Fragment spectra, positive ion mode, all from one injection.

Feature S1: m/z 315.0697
**Big peaks, over 33%** 105.033 [C7H5O+]
**Mid-size peaks, 8 to 33%** 165.040 [C5H9O6+]	259.094	298.069	305.971
**Small peaks, up to 8%** 144.891	230.991
ID: Composition C13H15O9+; not identified further. Another ion of the same compound would help confirm this. It comes off at 1.2 min.

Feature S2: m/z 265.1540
**Big peaks, over 33%** 177.054 [C10H9O3+ feruloyl acylium]	265.154 [C14H21N2O3+ (precursor)]
**Mid-size peaks, 8 to 33%** 145.028 [C9H5O2+]	178.059
**Small peaks, up to 8%** 89.107 [C4H13N2+ (piece *NCCCCN)]	117.034	248.132
ID: [M+H]+ of C14H20N2O3: Feruloylputrescine, COc1cc(C=CC(=O)NCCCCN)ccc1O. It comes off at 1.4 min.
Ranked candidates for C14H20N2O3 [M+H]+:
  Feruloylputrescine, COc1cc(C=CC(=O)NCCCCN)ccc1O, p=99%
  none of these, p=1%

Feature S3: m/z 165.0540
**Big peaks, over 33%** 147.044 [C9H7O2+ loss of H2O]	165.054 [C9H9O3+ (precursor)]
**Mid-size peaks, 8 to 33%** 81.072	82.934	119.047	125.993	137.100	161.000
**Small peaks, up to 8%** 85.029 [C4H5O2+ loss of C5H4O]	91.049	92.058	105.034 [C7H5O+ loss of C2H4O2]	123.112	142.966	143.044	157.048
ID: Composition C9H9O3+; not identified further. It comes off at 1.5 min.

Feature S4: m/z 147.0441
**Big peaks, over 33%** 119.049 [C8H7O+ loss of CO]	147.043 [C9H7O2+ (precursor)]
**Mid-size peaks, 8 to 33%** 90.048	120.063	135.031
ID: Composition C9H7O2+; not identified further. It comes off at 1.5 min.

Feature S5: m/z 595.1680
**Big peaks, over 33%** 577.157 [C27H29O14+ loss of H2O]	595.164 [C27H31O15+ (precursor)]
**Mid-size peaks, 8 to 33%** 295.061 [C17H11O5+]	325.069 [C18H13O6+]	337.070 [C19H13O6+]	349.072 [C13H17O11+]	355.080 [C19H15O7+]	379.082	391.084 [C15H19O12+]	409.096 [C15H21O13+]	421.092	439.106 [C16H23O14+]	457.112 [C23H21O10+]	475.124 [C23H23O11+]	559.145 [C27H27O13+ loss of 2 H2O]	578.162
**Small peaks, up to 8%** 283.062	294.054	307.058 [C18H11O5+]	308.071	326.073	361.068	365.099 [C21H17O6+]	403.079	427.097 [C22H19O9+]	440.108	458.114	476.125	499.129	511.125 [C26H23O11+ loss of CH8O4]	523.116	529.138	530.139	541.136 [C27H25O12+ loss of 3 H2O]	560.151	579.167
ID: Level 2: Vicenin 2 | C27H30O15 | [M+H]+ | O=c1cc(-c2ccc(O)cc2)oc2c(C3OC(CO)C(O)C(O)C3O)c(O)c(C3OC(CO)C(O)C(O)C3O)c(O)c12. It comes off at 1.8 min.

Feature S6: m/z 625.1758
**Big peaks, over 33%** 487.123	505.137	607.165 [C28H31O15+ loss of H2O]	625.177 [C28H33O16+ (precursor)]
**Mid-size peaks, 8 to 33%** 313.067 [C17H13O6+]	325.067	337.073 [C12H17O11+]	351.084 [C20H15O6+]	355.085 [C12H19O12+]	367.084 [C13H19O12+]	385.094	391.084 [C15H19O12+]	397.095 [C14H21O13+]	405.093	409.094 [C15H21O13+]	421.088	433.093 [C17H21O13+]	440.121	451.100	469.112	511.129 [C19H27O16+]	529.130 [C26H25O12+ loss of C2H8O4]	571.143 [C28H27O13+ loss of 3 H2O]	589.155 [C28H29O14+ loss of 2 H2O]	590.162	608.168	622.021
**Small peaks, up to 8%** 311.063	319.070	332.934	338.069	356.074	365.097 [C21H17O6+]	411.032	423.114 [C16H23O13+]	559.151
ID: Composition C28H33O16+; not identified further. It comes off at 2.0 min.

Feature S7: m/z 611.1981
**Big peaks, over 33%** 303.089 [C9H19O11+]
**Mid-size peaks, 8 to 33%** 85.028 [C4H5O2+]	137.058	137.095 [C9H13O+]	153.018 [C7H5O4+]	169.072	171.028 [C7H7O5+]	177.057	178.062	285.173	304.088	315.087 [C17H15O6+]	404.982	413.127 [C15H25O13+]	429.232	431.123	449.146	465.133 [C22H25O11+]
**Small peaks, up to 8%** 193.050 [C10H9O4+]	205.015	263.052 [C13H11O6+]	303.052 [C15H11O7+]	305.091	355.042	414.120	450.149	465.181	482.048	492.089	516.628	529.113 [C22H25O15+ loss of C6H10]	532.572	542.962	549.955	575.128	608.221
ID: Hesperidin, COc1ccc(C2CC(=O)c3c(O)cc(OC4OC(COC5OC(C)C(O)C(O)C5O)C(O)C(O)C4O)cc3O2)cc1O or a close isomer (C28H34O15, [M+H]+). It comes off at 2.2 min.
Ranked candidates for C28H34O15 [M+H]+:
  Hesperidin, COc1ccc(C2CC(=O)c3c(O)cc(OC4OC(COC5OC(C)C(O)C(O)C5O)C(O)C(O)C4O)cc3O2)cc1O, p=28%
  Neohesperidin, COc1ccc(C2CC(=O)c3c(O)cc(OC4OC(CO)C(O)C(O)C4OC4OC(C)C(O)C(O)C4O)cc3O2)cc1O, p=7%
  Clematin, COc1cc(C2CC(=O)c3c(O)cc(OC4OC(COC5OC(C)C(O)C(O)C5O)C(O)C(O)C4O)cc3O2)ccc1O, p=4%
  COc1ccc(C=CC(=O)c2c(O)cc(OC3OC(CO)C(O)C(O)C3OC3OC(C)C(O)C(O)C3O)cc2O)cc1O, p=4%
  none of these, p=57%

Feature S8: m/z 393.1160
**Big peaks, over 33%** 393.113 [C17H22NaO9+ (precursor)]
**Mid-size peaks, 8 to 33%** 164.031	349.125 [C16H22NaO7+ loss of CO2]
**Small peaks, up to 8%** 105.071 [C8H9+]	161.062	270.885	341.097	350.117	365.854
ID: Likely formula C17H22O9 ([M+Na]+, ion C17H22NaO9+). Another ion of the same compound would help confirm this. It comes off at 2.6 min.

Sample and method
Source: Citrus sinensis
MS platform: maXis 4G
This injection: material: leaf; extract: ethanol (100%)
Study: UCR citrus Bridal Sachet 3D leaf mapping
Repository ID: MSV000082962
